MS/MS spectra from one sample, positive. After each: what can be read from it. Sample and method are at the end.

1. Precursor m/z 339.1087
91.0541 = 41 "C7H7+", 119.0492 = 213 "C8H7O+", 135.0824 = 135, 145.0270 = 104, 147.0446 = 1000 "C9H7O2+ (loss of C7H12O6)", 148.0462 = 57, 149.0556 = 32, 163.0400 = 45 "C9H7O3+ (loss of C7H12O5)", 177.0559 = 155 "C10H9O3+ (loss of C6H10O5)", 233.1183 = 38, 257.1195 = 55, 275.1293 = 72
ID: Composition C16H19O8+; not identified further. Confidence 1.00. RT 3.4 min.

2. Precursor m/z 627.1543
303.0504 = 1000 "C15H11O7+", 304.0537 = 186, 319.0451 = 274 "C15H11O8+", 320.0496 = 47, 465.1037 = 36, 624.0337 = 101
ID: Composition C27H31O17+; not identified further. Class: Flavonoids. Confidence 0.99. RT 3.5 min.
Structure candidates, most likely first: 0.18 Delphinidin 3,5-diglucoside, OCC1OC(Oc2cc3c(OC4OC(CO)C(O)C(O)C4O)cc(O)cc3[o+]c2-c2cc(O)c(O)c(O)c2)C(O)C(O)C1O as [M]+; 0.08 q-Gal-glu, O=c1c(OC2OC(CO)C(O)C(O)C2O)c(-c2ccc(O)c(O)c2)oc2cc(OC3OC(CO)C(O)C(O)C3O)cc(O)c12 as [M+H]+; 0.74 none of these

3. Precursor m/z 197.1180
91.0554 = 264 "C7H7+ (loss of C4H10O3)", 93.0703 = 126 "C7H9+ (loss of C4H8O3)", 105.0708 = 533 "C8H9+ (loss of C3H8O3)", 107.0864 = 367 "C8H11+ (loss of C3H6O3)", 119.0861 = 93 "C9H11+ (loss of C2H6O3)", 123.0446 = 435 "C7H7O2+ (loss of C4H10O)", 133.1019 = 1000 "C10H13+ (loss of CH2O2 + H2O)", 146.0721 = 106, 151.0766 = 255, 161.0603 = 107, 161.0968 = 244 "C11H13O+ (loss of 2 H2O)", 164.0471 = 119, 179.0708 = 129, 179.1072 = 334 "C11H15O2+ (loss of H2O)"
ID: C11H16O3, [M+H]+: Loliolide or an isomer (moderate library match). CC1(C)CC(O)CC2(C)OC(=O)C=C12. Class: Organoheterocyclic compounds / Benzofurans. RT 3.7 min.

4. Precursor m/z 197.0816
95.0501 = 98 "C6H7O+ (loss of C4H6O3)", 105.0711 = 168 "C8H9+ (loss of C2H4O4)", 109.0653 = 82 "C7H9O+ (loss of C3H4O3)", 113.0602 = 160 "C6H9O2+ (loss of C4H4O2)", 115.0547 = 106 "C9H7+ (loss of CH6O4)", 123.0446 = 1000 "C7H7O2+ (loss of C3H6O2)", 127.0389 = 102 "C6H7O3+ (loss of C4H6O)", 133.0652 = 120 "C9H9O+ (loss of CH2O2 + H2O)", 139.0396 = 146 "C7H7O3+ (loss of C3H6O)", 151.0757 = 599 "C9H11O2+ (loss of CH2O2)", 161.0604 = 302 "C10H9O2+ (loss of 2 H2O)", 163.0396 = 149 "C9H7O3+ (loss of CH6O)", 164.0472 = 311 "C9H8O3+•", 179.0715 = 252 "C10H11O3+ (loss of H2O)"
ID: Composition C10H13O4+; not identified further. Confidence 1.00. RT 3.7 min.

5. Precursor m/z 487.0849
153.0555 = 114 "C8H9O3+", 163.0371 = 61 "C7H8NaO3+", 185.0438 = 100 "C6H10NaO5+", 303.0486 = 335 "C13H12NaO7+ (loss of C8H8O5)", 324.0249 = 527 "C15H9NaO7+•", 325.0335 = 569 "C15H10NaO7+ (loss of C6H10O5)", 359.0097 = 89, 377.0167 = 562 "C16H9O11+ (loss of C5H11NaO)", 378.0202 = 119, 395.0289 = 421, 396.0358 = 70 "C16H12O12+•", 419.1346 = 61, 485.1966 = 98, 487.0850 = 1000 "precursor"
ID: [M+Na]+ of C21H20O12: Hyperoside, O=c1c(OC2OC(CO)C(O)C(O)C2O)c(-c2ccc(O)c(O)c2)oc2cc(O)cc(O)c12, or an isomer much like it. Class: Flavonoids. Confidence 0.93. RT 3.8 min.
Structure candidates for C21H20O12 [M+Na]+, most likely first: 0.40 Hyperoside, O=c1c(OC2OC(CO)C(O)C(O)C2O)c(-c2ccc(O)c(O)c2)oc2cc(O)cc(O)c12; 0.04 Spiraeoside, O=c1c(O)c(-c2ccc(OC3OC(CO)C(O)C(O)C3O)c(O)c2)oc2cc(O)cc(O)c12; 0.56 none of these

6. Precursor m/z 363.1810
135.0813 = 917 "C9H11O+", 177.1280 = 356 "C12H17O+ (loss of C8H10O5)", 187.1127 = 234 "C13H15O+ (loss of C7H12O5)", 205.0853 = 160, 215.1079 = 193 "C14H15O2+ (loss of C6H12O4)", 229.1229 = 285 "C15H17O2+ (loss of C5H10O4)", 233.1168 = 196, 243.1020 = 159 "C15H15O3+ (loss of C5H12O3)", 247.1333 = 242 "C15H19O3+ (loss of C5H8O3)", 257.1176 = 383 "C16H17O3+ (loss of C4H10O3)", 261.1131 = 350 "C15H17O4+ (loss of C5H10O2)", 275.1287 = 1000 "C16H19O4+ (loss of C4H8O2)", 299.1643 = 454 "C19H23O3+ (loss of CH2O2 + H2O)", 317.1760 = 875 "C19H25O4+ (loss of CH2O2)"
ID: C20H27O6+; most likely C20H26O6 as [M+H]+. No structure assigned. Confidence 0.94. RT 3.9 min.

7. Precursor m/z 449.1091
123.0440 = 180 "C7H7O2+", 137.0239 = 213 "C7H5O3+", 147.0437 = 114, 163.0410 = 117, 165.0551 = 164 "C9H9O3+", 191.0346 = 1000 "C10H7O4+", 207.0649 = 112, 223.0941 = 152, 259.0594 = 218, 287.0558 = 965 "C15H11O6+ (loss of C6H10O5)", 288.0621 = 133, 289.0685 = 118, 301.0706 = 206 "C16H13O6+ (loss of C5H8O5)", 411.1095 = 161
ID: Composition C21H21O11+; not identified further. Confidence 0.99. RT 4.0 min.

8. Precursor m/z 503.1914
137.0605 = 1000 "C8H9O2+", 138.0640 = 110, 161.0604 = 165 "C10H9O2+", 175.0761 = 471 "C11H11O2+", 187.0755 = 130 "C12H11O2+", 199.0764 = 179 "C13H11O2+", 251.1071 = 288 "C17H15O2+", 259.0763 = 99 "C18H11O2+", 263.1067 = 117 "C18H15O2+", 279.1022 = 260 "C18H15O3+", 291.1020 = 269 "C19H15O3+", 292.1067 = 130, 311.1282 = 331 "C19H19O4+ (loss of C7H12O6)", 323.1275 = 207
ID: Neutral formula C26H32O11 ([M+H-H2O]+); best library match Dehydrodiconiferyl alcohol 4-O-beta-D-glucopyranoside, SMILES COc1cc(C2Oc3c(OC)cc(C=CCO)cc3C2CO)ccc1OC1OC(CO)C(O)C(O)C1O. Regioisomers cannot be ruled out by MS2. Class: Phenylpropanoids and polyketides > 2-arylbenzofuran flavonoids. RT 4.0 min.

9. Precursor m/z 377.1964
135.0811 = 859 "C9H11O+", 177.1284 = 392 "C12H17O+", 187.1130 = 258 "C13H15O+ (loss of C8H14O5)", 215.1079 = 206 "C14H15O2+ (loss of C7H14O4)", 229.1239 = 180 "C15H17O2+ (loss of C6H12O4)", 247.1336 = 216 "C15H19O3+ (loss of C6H10O3)", 257.1193 = 382 "C16H17O3+ (loss of C5H12O3)", 261.1496 = 300 "C16H21O3+ (loss of C5H8O3)", 271.1338 = 315 "C17H19O3+ (loss of C4H10O3)", 274.1443 = 213, 275.1284 = 428 "C16H19O4+ (loss of C5H10O2)", 289.1440 = 1000 "C17H21O4+ (loss of C4H8O2)", 313.1802 = 395 "C20H25O3+ (loss of CH2O2 + H2O)", 331.1910 = 975 "C20H27O4+ (loss of CH2O2)"
ID: Composition C21H29O6+; not identified further. Confidence 1.00. RT 4.1 min.

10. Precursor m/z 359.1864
121.0661 = 203 "C8H9O+", 135.0810 = 1000 "C9H11O+", 177.1278 = 335 "C12H17O+ (loss of C9H10O4)", 187.1124 = 270 "C13H15O+ (loss of C8H12O4)", 205.0848 = 262, 215.1075 = 237 "C14H15O2+ (loss of C7H12O3)", 217.0885 = 194, 229.1234 = 198 "C15H17O2+ (loss of C6H10O3)", 257.1174 = 245 "C16H17O3+ (loss of C5H10O2)", 261.1494 = 301 "C16H21O3+ (loss of C5H6O2)", 271.1338 = 229 "C17H19O3+ (loss of C4H8O2)", 275.1286 = 291 "C16H19O4+ (loss of C5H8O)", 289.1421 = 760, 331.1902 = 440
ID: Composition C21H27O5+; not identified further. Confidence 0.99. RT 4.2 min.
Structure candidates for C21H26O5 [M+H]+, most likely first: 0.10 prednisone, CC12C=CC(=O)C=C1CCC1C2C(=O)CC2(C)C1CCC2(O)C(=O)CO; 0.90 none of these

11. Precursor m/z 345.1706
149.0610 = 235 "C9H9O2+ (loss of C11H16O3)", 175.0782 = 262, 177.0539 = 231, 187.1129 = 325 "C13H15O+ (loss of C7H10O4)", 197.0962 = 318 "C14H13O+ (loss of C6H12O4)", 207.0666 = 287 "C11H11O4+ (loss of C9H14O)", 215.1078 = 1000 "C14H15O2+ (loss of C6H10O3)", 233.1179 = 311 "C14H17O3+ (loss of C6H8O2)", 257.1157 = 284, 271.0988 = 198 "C16H15O4+ (loss of C4H10O)", 275.1286 = 245 "C16H19O4+ (loss of C4H6O)", 309.1501 = 204 "C20H21O3+ (loss of 2 H2O)", 327.1602 = 450 "C20H23O4+ (loss of H2O)", 345.1726 = 326 "precursor"
ID: Composition C20H25O5+; not identified further. Confidence 0.99. RT 4.2 min.

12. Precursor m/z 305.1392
107.0869 = 306 "C8H11+ (loss of C9H10O5)", 119.0867 = 265 "C9H11+ (loss of C8H10O5)", 129.0720 = 156, 131.0868 = 147 "C10H11+ (loss of C7H10O5)", 147.0451 = 331 "C9H7O2+ (loss of C8H14O3)", 147.0788 = 269, 149.0975 = 126 "C10H13O+ (loss of C7H8O4)", 175.0769 = 1000 "C11H11O2+ (loss of C6H10O3)", 177.0576 = 130, 193.0861 = 251 "C11H13O3+ (loss of C6H8O2)", 199.1103 = 132, 215.1052 = 134, 217.0862 = 215 "C13H13O3+ (loss of C4H8O2)", 269.1155 = 115
ID: Composition C17H21O5+; not identified further. Confidence 0.99. RT 4.2 min.

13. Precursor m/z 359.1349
111.0818 = 53 "C7H11O+", 113.0605 = 231 "C6H9O2+", 123.0456 = 65 "C7H7O2+", 137.0596 = 51 "C8H9O2+", 151.0759 = 298 "C9H11O2+", 155.0695 = 92, 161.0603 = 111 "C10H9O2+ (loss of C6H14O7)", 165.0190 = 268 "C8H5O4+ (loss of C8H18O5)", 179.0712 = 1000 "C10H11O3+ (loss of C6H12O6)", 180.0754 = 102, 197.0816 = 933 "C10H13O4+ (loss of C6H10O5)", 198.0837 = 90, 237.0761 = 74 "C12H13O5+ (loss of C4H10O4)", 285.0759 = 81
ID: C16H23O9+; most likely C16H22O9 as [M+H]+. No structure assigned. Class: Organooxygen compounds. Confidence 0.91. RT 4.3 min.

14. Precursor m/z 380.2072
112.0767 = 221 "C6H10NO+", 135.0812 = 320 "C9H11O+", 140.0715 = 333 "C7H10NO2+", 156.0663 = 187 "C7H10NO3+", 163.1125 = 352 "C11H15O+", 177.1284 = 320 "C12H17O+", 246.1494 = 319 "C15H20NO2+ (loss of C5H10O4)", 274.1445 = 307 "C16H20NO3+ (loss of C4H10O3)", 274.1807 = 193 "C17H24NO2+ (loss of C3H6O4)", 288.1968 = 331 "C18H26NO2+ (loss of C2H4O4)", 302.1763 = 304 "C18H24NO3+ (loss of C2H6O3)", 316.1912 = 1000 "C19H26NO3+ (loss of CH2O2 + H2O)", 329.1755 = 227, 344.1862 = 251 "C20H26NO4+ (loss of 2 H2O)"
ID: C20H30NO6+; most likely C20H29NO6 as [M+H]+. No structure assigned. Confidence 0.91. RT 4.3 min.

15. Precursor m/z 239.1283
81.0702 = 611 "C6H9+ (loss of C7H10O4)", 105.0715 = 144, 109.0655 = 1000 "C7H9O+ (loss of C6H10O3)", 123.0446 = 143 "C7H7O2+ (loss of C6H12O2)", 139.0385 = 137, 142.0780 = 220 "C11H10+•", 151.0761 = 687 "C9H11O2+ (loss of C4H8O2)", 157.1031 = 145, 161.0972 = 137 "C11H13O+ (loss of C2H6O3)", 165.0559 = 311 "C9H9O3+ (loss of C4H10O)", 175.1116 = 299, 179.0378 = 148, 203.1080 = 341 "C13H15O2+ (loss of 2 H2O)", 221.1184 = 272 "C13H17O3+ (loss of H2O)"
ID: Composition C13H19O4+; not identified further. Confidence 0.98. RT 4.3 min.

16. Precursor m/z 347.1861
147.0809 = 295 "C10H11O+", 175.0763 = 583 "C11H11O2+ (loss of C9H16O3)", 189.0914 = 356 "C12H13O2+ (loss of C8H14O3)", 189.1284 = 427 "C13H17O+ (loss of C7H10O4)", 193.0861 = 490 "C11H13O3+ (loss of C9H14O2)", 199.1125 = 287 "C14H15O+ (loss of C6H12O4)", 217.0864 = 424 "C13H13O3+ (loss of C7H14O2)", 217.1232 = 1000 "C14H17O2+ (loss of C6H10O3)", 235.1341 = 796 "C14H19O3+ (loss of C6H8O2)", 241.1230 = 474 "C16H17O2+ (loss of C4H10O3)", 259.1332 = 658 "C16H19O3+ (loss of C4H8O2)", 269.1171 = 623, 287.1282 = 466 "C17H19O4+ (loss of C3H8O)", 311.1649 = 371 "C20H23O3+ (loss of 2 H2O)"
ID: Composition C20H27O5+; not identified further. Confidence 1.00. RT 4.3 min.

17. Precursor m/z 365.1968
175.0759 = 536 "C11H11O2+ (loss of C9H18O4)", 189.1276 = 295 "C13H17O+ (loss of C7H12O5)", 193.0867 = 387 "C11H13O3+ (loss of C9H16O3)", 217.0863 = 541 "C13H13O3+ (loss of C7H16O3)", 217.1231 = 947 "C14H17O2+ (loss of C6H12O4)", 235.1336 = 1000 "C14H19O3+ (loss of C6H10O3)", 241.1236 = 375, 259.1336 = 903 "C16H19O3+ (loss of C4H10O3)", 269.1176 = 572 "C17H17O3+ (loss of C3H12O3)", 287.1281 = 750 "C17H19O4+ (loss of C3H10O2)", 305.1389 = 733 "C17H21O5+ (loss of C3H8O)", 311.1656 = 445 "C20H23O3+ (loss of 3 H2O)", 329.1753 = 704 "C20H25O4+ (loss of 2 H2O)", 347.1868 = 245 "C20H27O5+ (loss of H2O)"
ID: C20H29O6+; most likely C20H28O6 as [M+H]+. No structure assigned. Confidence 0.95. RT 4.4 min.
Structure candidates for C20H28O6 [M+H]+, most likely first: 0.19 CC(C)C(=O)C1=C(O)C2(O)C(=O)CC3C(C)(C)C(C(C)(C)O)CC32C1=O; 0.81 none of these

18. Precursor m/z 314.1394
91.0555 = 34 "C7H7+ benzyl/tropylium", 93.0710 = 56 "C7H9+", 103.0549 = 91 "C8H7+", 105.0456 = 30, 117.0340 = 156 "C8H5O+ (loss of C10H15NO3)", 121.0654 = 697 "C8H9O+ (piece *CCc1ccc(O)cc1)", 122.0695 = 55, 145.0292 = 812 "C9H5O2+ (loss of C9H15NO2)", 146.0326 = 67, 149.0603 = 131 "C9H9O2+ (piece *C=Cc1ccc(O)c(OC)c1)", 177.0555 = 1000 "C10H9O3+ feruloyl acylium", 178.0590 = 81, 314.1401 = 46 "precursor"
ID: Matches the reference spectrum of feruloyltyramine. Formula C18H19NO4, ion [M+H]+, structure COc1cc(C=CC(=O)NCCc2ccc(O)cc2)ccc1O. Compound class: Phenols. RT 4.4 min.

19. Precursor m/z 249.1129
91.0553 = 169 "C7H7+ (loss of C7H10O4)", 95.0503 = 150 "C6H7O+ (loss of C8H10O3)", 105.0710 = 256 "C8H9+ (loss of C6H8O4)", 119.0504 = 176 "C8H7O+ (loss of C6H10O3)", 123.0445 = 264 "C7H7O2+ (loss of C7H10O2)", 133.0653 = 351 "C9H9O+ (loss of C5H8O3)", 135.0446 = 162 "C8H7O2+ (loss of C6H10O2)", 142.0776 = 420 "C11H10+•", 143.0865 = 235 "C11H11+ (loss of C3H6O4)", 153.0535 = 177, 157.1017 = 181 "C12H13+ (loss of C2H4O4)", 161.0593 = 223, 177.0559 = 330 "C10H9O3+ (loss of C4H8O)", 189.0556 = 1000 "C11H9O3+ (loss of C3H8O)"
ID: Composition C14H17O4+; not identified further. Confidence 1.00. RT 4.5 min.

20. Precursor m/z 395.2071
147.0816 = 394 "C10H11O+", 149.0604 = 706 "C9H9O2+", 153.0551 = 402 "C8H9O3+", 175.0762 = 1000 "C11H11O2+", 177.0554 = 433 "C10H9O3+", 191.0711 = 736 "C11H11O3+", 201.0550 = 819 "C12H9O3+ (loss of C9H22O4)", 209.0815 = 429 "C11H13O4+ (loss of C10H18O3)", 215.1076 = 618 "C14H15O2+ (loss of C7H16O5)", 217.0864 = 571 "C13H13O3+ (loss of C8H18O4)", 219.0661 = 938 "C12H11O4+ (loss of C9H20O3)", 233.1179 = 932 "C14H17O3+ (loss of C7H14O4)", 257.1176 = 503, 275.1280 = 692 "C16H19O4+ (loss of C5H12O3)"
ID: C21H31O7+; most likely C21H30O7 as [M+H]+. No structure assigned. Confidence 0.95. RT 4.5 min.

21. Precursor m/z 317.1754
119.0871 = 171 "C9H11+ (loss of C10H14O4)", 121.1017 = 165 "C9H13+ (loss of C10H12O4)", 133.0659 = 181 "C9H9O+ (loss of C10H16O3)", 149.0612 = 291 "C9H9O2+ (loss of C10H16O2)", 153.0548 = 412 "C8H9O3+ (loss of C11H16O)", 159.0799 = 238, 159.1176 = 307 "C12H15+ (loss of C7H10O4)", 175.0780 = 373, 177.0551 = 1000 "C10H9O3+ (loss of C9H16O)", 177.1276 = 266 "C12H17O+ (loss of C7H8O3)", 187.1119 = 384 "C13H15O+ (loss of C6H10O3)", 191.0710 = 231 "C11H11O3+ (loss of C8H14O)", 195.0658 = 359 "C10H11O4+ (loss of C9H14)", 229.1225 = 231 "C15H17O2+ (loss of C4H8O2)"
ID: C19H25O4+; most likely C19H24O4 as [M+H]+. No structure assigned. Confidence 0.84. RT 4.5 min.
Structure candidates for C19H24O4 [M+H]+, most likely first: 0.07 CC1=CC2c3c(O)cc(CCC(=O)O)cc3OC(C)(C)C2CC1; 0.03 CC(=O)c1c(O)cc2c3c1OC(C)(C)C1CCCC(C)(CC31)O2; 0.90 none of these

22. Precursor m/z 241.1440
71.0155 = 94, 85.0652 = 77 "C5H9O+ (loss of C8H12O3)", 95.0500 = 90 "C6H7O+ (loss of C7H14O3)", 121.0672 = 91, 123.0441 = 94 "C7H7O2+ (loss of C6H14O2)", 127.0761 = 1000 "C7H11O2+ (loss of C6H10O2)", 128.0796 = 95, 139.0771 = 161, 149.0589 = 132, 153.0911 = 173 "C9H13O2+ (loss of C4H8O2)", 181.1241 = 87 "C11H17O2+ (loss of C2H4O2)", 195.1385 = 130 "C12H19O2+ (loss of CH2O2)", 205.1217 = 96, 223.1338 = 358 "C13H19O3+ (loss of H2O)"
ID: Composition C13H21O4+; not identified further. Confidence 0.97. RT 4.6 min.

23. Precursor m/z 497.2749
263.1304 = 202 "C15H19O4+", 289.1432 = 265, 305.1375 = 191, 331.1910 = 245 "C20H27O4+ (loss of C6H14O5)", 341.1765 = 194, 355.1918 = 199, 359.1871 = 310, 373.2013 = 396, 391.2118 = 313 "C22H31O6+ (loss of C4H10O3)", 443.2433 = 184 "C26H35O6+ (loss of 3 H2O)", 461.2537 = 550 "C26H37O7+ (loss of 2 H2O)", 462.2583 = 171, 479.2651 = 1000 "C26H39O8+ (loss of H2O)", 480.2679 = 315
ID: Composition C26H41O9+; not identified further. Confidence 0.98. RT 4.6 min.

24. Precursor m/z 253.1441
81.0714 = 321, 85.0660 = 121 "C5H9O+ (loss of C9H12O3)", 109.0658 = 986 "C7H9O+ (loss of C7H12O3)", 123.0440 = 115 "C7H7O2+ (loss of C7H14O2)", 123.0807 = 115 "C8H11O+ (loss of C6H10O3)", 133.0650 = 118 "C9H9O+ (loss of C5H12O3)", 137.0604 = 143 "C8H9O2+ (loss of C6H12O2)", 147.0818 = 132 "C10H11O+ (loss of C4H10O3)", 151.0760 = 1000 "C9H11O2+ (loss of C5H10O2)", 155.0338 = 127 "C7H7O4+ (loss of C7H14)", 161.0616 = 117, 217.1223 = 201 "C14H17O2+ (loss of 2 H2O)", 235.1335 = 329 "C14H19O3+ (loss of H2O)", 253.1434 = 104 "precursor"
ID: Composition C14H21O4+; not identified further. Confidence 1.00. RT 4.8 min.

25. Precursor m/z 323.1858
147.0811 = 218 "C10H11O+ (loss of C8H16O4)", 159.0808 = 209 "C11H11O+ (loss of C7H16O4)", 175.0761 = 1000 "C11H11O2+ (loss of C7H16O3)", 177.0909 = 247 "C11H13O2+ (loss of C7H14O3)", 193.0870 = 288 "C11H13O3+ (loss of C7H14O2)", 215.1071 = 468, 229.1234 = 286 "C15H17O2+ (loss of C3H10O3)", 233.1181 = 199 "C14H17O3+ (loss of C4H10O2)", 235.1335 = 360 "C14H19O3+ (loss of C4H8O2)", 247.1337 = 338 "C15H19O3+ (loss of C3H8O2)", 267.1591 = 307 "C15H23O4+ (loss of C3H4O)", 287.1650 = 249 "C18H23O3+ (loss of 2 H2O)", 305.1741 = 202, 323.1859 = 341 "precursor"
ID: C18H27O5+; most likely C18H26O5 as [M+H]+. No structure assigned. Confidence 0.78. RT 4.8 min.

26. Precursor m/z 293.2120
81.0708 = 441 "C6H9+", 93.0714 = 365, 95.0864 = 420 "C7H11+ (loss of C11H18O3)", 105.0708 = 604 "C8H9+ (loss of C10H20O3)", 107.0857 = 1000 "C8H11+ (loss of C10H18O3)", 109.1024 = 384 "C8H13+ (loss of C10H16O3)", 119.0857 = 803 "C9H11+ (loss of C9H18O3)", 131.0871 = 457 "C10H11+ (loss of C8H18O3)", 133.1023 = 675 "C10H13+ (loss of C8H16O3)", 145.1019 = 485 "C11H13+ (loss of C7H16O3)", 147.1178 = 629 "C11H15+ (loss of C7H14O3)", 149.0985 = 588, 163.1121 = 383 "C11H15O+ (loss of C7H14O2)", 275.2022 = 566 "C18H27O2+ (loss of H2O)"
ID: Composition C18H29O3+; not identified further. Class: Fatty Acyls. Confidence 1.00. RT 5.0 min.

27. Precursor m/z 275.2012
91.0551 = 464 "C7H7+ (loss of C11H20O2)", 93.0717 = 238, 105.0707 = 1000 "C8H9+ (loss of C10H18O2)", 107.0866 = 217 "C8H11+ (loss of C10H16O2)", 117.0699 = 266 "C9H9+ (loss of C9H18O2)", 119.0862 = 622 "C9H11+ (loss of C9H16O2)", 131.0858 = 582 "C10H11+ (loss of C8H16O2)", 133.1019 = 926 "C10H13+ (loss of C8H14O2)", 145.1021 = 269 "C11H13+ (loss of C7H14O2)", 147.1175 = 520 "C11H15+ (loss of C7H12O2)", 149.0965 = 175 "C10H13O+ (loss of C8H14O)", 159.1174 = 187 "C12H15+ (loss of C6H12O2)", 161.1333 = 141 "C12H17+ (loss of C6H10O2)", 275.2014 = 576 "precursor"
ID: Composition C18H27O2+; not identified further. Class: Fatty Acyls. Confidence 1.00. RT 5.0 min.

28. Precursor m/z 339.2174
125.0595 = 375 "C7H9O2+", 177.0913 = 260 "C11H13O2+ (loss of C8H18O3)", 179.1068 = 377 "C11H15O2+ (loss of C8H16O3)", 181.0865 = 426 "C10H13O3+ (loss of C9H18O2)", 189.0913 = 362, 191.1072 = 452 "C12H15O2+ (loss of C7H16O3)", 197.1179 = 1000 "C11H17O3+ (loss of C8H14O2)", 207.1027 = 262 "C12H15O3+ (loss of C7H16O2)", 209.1174 = 397 "C12H17O3+ (loss of C7H14O2)", 211.0965 = 261 "C11H15O4+ (loss of C8H16O)", 231.1366 = 309, 245.1552 = 251 "C16H21O2+ (loss of C3H10O3)", 263.1648 = 484 "C16H23O3+ (loss of C3H8O2)", 281.1753 = 975 "C16H25O4+ (loss of C3H6O)"
ID: Composition C19H31O5+; not identified further. Confidence 0.98. RT 5.0 min.

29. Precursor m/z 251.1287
105.0708 = 180 "C8H9+ (loss of C6H10O4)", 109.0658 = 382 "C7H9O+ (loss of C7H10O3)", 131.0855 = 201 "C10H11+ (loss of C4H8O4)", 137.0604 = 1000 "C8H9O2+ (loss of C6H10O2)", 147.0806 = 252 "C10H11O+ (loss of C4H8O3)", 151.0764 = 243 "C9H11O2+ (loss of C5H8O2)", 159.0815 = 207 "C11H11O+ (loss of C3H8O3)", 159.1180 = 700 "C12H15+ (loss of C2H4O4)", 165.0549 = 852 "C9H9O3+ (loss of C5H10O)", 172.0900 = 358 "C12H12O+•", 174.1045 = 217 "C12H14O+•", 187.1119 = 370 "C13H15O+ (loss of CH2O2 + H2O)", 189.1283 = 284 "C13H17O+ (loss of CH2O3)", 205.1235 = 345 "C13H17O2+ (loss of CH2O2)"
ID: Composition C14H19O4+; not identified further. Confidence 1.00. RT 5.1 min.

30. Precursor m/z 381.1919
149.0606 = 591 "C9H9O2+", 153.0558 = 394 "C8H9O3+", 177.0552 = 567 "C10H9O3+", 179.0697 = 493, 201.0561 = 748 "C12H9O3+ (loss of C8H20O4)", 207.0671 = 451 "C11H11O4+ (loss of C9H18O3)", 215.1077 = 509 "C14H15O2+ (loss of C6H14O5)", 219.0656 = 1000 "C12H11O4+ (loss of C8H18O3)", 225.0775 = 421 "C11H13O5+ (loss of C9H16O2)", 233.1171 = 531 "C14H17O3+ (loss of C6H12O4)", 235.1343 = 379 "C14H19O3+ (loss of C6H10O4)", 245.1172 = 532 "C15H17O3+ (loss of C5H12O4)", 257.1173 = 550, 275.1285 = 550 "C16H19O4+ (loss of C4H10O3)"
ID: C20H29O7+; most likely C20H28O7 as [M+H]+. No structure assigned. Confidence 0.92. RT 5.1 min.
Structure candidates for C20H28O7 [M+H]+, most likely first: 0.09 CC(C)=CCC1(O)C(=O)C(C(=O)C(C)C)=C(O)C1(O)C(=O)C=CC(C)(C)O; 0.04 CC(C)=CC1C(=O)C2(O)C(O)=C(C(=O)C(C)C)C(=O)C2(O)CC1C(C)(C)O; 0.03 CC(C)=CC1OC(C)(C)C2CC3(O)C(=O)C(C(=O)C(C)C)=C(O)C3(O)C12O; 0.84 none of these

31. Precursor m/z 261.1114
162.0316 = 173 "C9H6O3+•", 190.0269 = 212 "C10H6O4+•", 191.0328 = 57, 205.0500 = 1000 "C11H9O4+ (loss of C4H8)", 206.0535 = 83
ID: Composition C15H17O4+; not identified further. Class: Coumarins and derivatives. Possibly formed in the source. Confidence 1.00. RT 5.1 min.

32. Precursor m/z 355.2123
163.0767 = 608 "C10H11O2+ (loss of C9H20O4)", 175.0764 = 490 "C11H11O2+ (loss of C8H20O4)", 177.0547 = 498 "C10H9O3+ (loss of C9H22O3)", 179.1437 = 452 "C12H19O+ (loss of C7H12O5)", 189.1285 = 596 "C13H17O+ (loss of C6H14O5)", 207.1399 = 482 "C13H19O2+ (loss of C6H12O4)", 213.1271 = 527, 219.0668 = 429, 231.1378 = 683, 233.1183 = 489, 241.1232 = 782 "C16H17O2+ (loss of C3H14O4)", 249.1491 = 1000 "C15H21O3+ (loss of C4H10O3)", 299.0551 = 497, 301.1794 = 503
ID: Composition C19H31O6+; not identified further. Confidence 0.94. RT 5.3 min.

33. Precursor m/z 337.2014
127.0758 = 328 "C7H11O2+", 175.1142 = 341, 189.0919 = 1000 "C12H13O2+ (loss of C7H16O3)", 193.1231 = 313 "C12H17O2+ (loss of C7H12O3)", 203.1075 = 424 "C13H15O2+ (loss of C6H14O3)", 207.1028 = 521 "C12H15O3+ (loss of C7H14O2)", 229.1231 = 538, 231.1385 = 531 "C15H19O2+ (loss of C4H10O3)", 235.1335 = 529 "C14H19O3+ (loss of C5H10O2)", 243.1386 = 327 "C16H19O2+ (loss of C3H10O3)", 247.1331 = 567 "C15H19O3+ (loss of C4H10O2)", 261.1482 = 442, 301.1786 = 414, 337.2020 = 317 "precursor"
ID: Composition C19H29O5+; not identified further. Confidence 0.95. RT 5.3 min.

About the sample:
Source given for the study: food fermentation metagenome
MS platform: maXis
Preparation in this study: Standard ethanol extraction; C18 reversed-phase UHPLC, Bruker maXis Impact, positive polarity data-dependent LC-MS/MS.
Material: Grain_mixtures_zoo_foods_other_plant
Extract: ethanol
Food description: Styrian Golding hops pellet
Dose: 10 uL injection
Method: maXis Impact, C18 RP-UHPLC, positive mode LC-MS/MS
Project: GFOP - Food - Plate4 fermented
